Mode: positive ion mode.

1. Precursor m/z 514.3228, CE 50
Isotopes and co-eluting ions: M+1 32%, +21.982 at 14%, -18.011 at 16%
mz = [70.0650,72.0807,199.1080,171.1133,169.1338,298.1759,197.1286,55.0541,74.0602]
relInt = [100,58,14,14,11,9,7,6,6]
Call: Ion C24H44N5O7+, likely [M+H]+ of C24H43N5O7; structure open. Class: Polypeptides. RT = 0.9 min.
Possible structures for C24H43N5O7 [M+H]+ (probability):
CC(C)C(NC(=O)C(NC(=O)C(NC(=O)C1CCCN1C(=O)C(N)C(C)O)C(C)C)C(C)C)C(=O)O (in silico) 22%
not listed 78%

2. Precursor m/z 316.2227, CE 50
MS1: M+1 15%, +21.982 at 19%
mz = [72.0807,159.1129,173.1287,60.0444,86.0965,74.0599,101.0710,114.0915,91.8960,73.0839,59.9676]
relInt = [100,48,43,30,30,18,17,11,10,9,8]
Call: Ion C15H30N3O4+, likely [M+H]+ of C15H29N3O4; structure open. RT = 0.9 min

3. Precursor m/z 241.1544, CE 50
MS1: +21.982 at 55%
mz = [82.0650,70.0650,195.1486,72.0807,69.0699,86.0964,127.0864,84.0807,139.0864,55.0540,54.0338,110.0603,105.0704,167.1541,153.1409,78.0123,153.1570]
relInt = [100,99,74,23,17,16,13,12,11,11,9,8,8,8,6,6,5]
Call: Fragment formulas: 82.0650 C5H8N+, 70.0650 C4H8N+. Ion C12H21N2O3+, likely [M+H]+ of C12H20N2O3; structure open. Class: Carboxylic acids and derivatives. RT = 0.9 min.
Possible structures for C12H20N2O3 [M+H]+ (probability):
CCC(C)C(NC(=O)C1=NCCCC1)C(=O)O (in silico) 11%
CC(C)CC(NC(=O)C1=NCCCC1)C(=O)O (in silico) 3%
not listed 86%

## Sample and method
Source: Escherichia coli
Mass spectrometer: Thermo Orbitrap Exploris 240
Run details: time: 0 h; strain: clinical isolate; material: culture supernatant; dose: 4x MIC
Study: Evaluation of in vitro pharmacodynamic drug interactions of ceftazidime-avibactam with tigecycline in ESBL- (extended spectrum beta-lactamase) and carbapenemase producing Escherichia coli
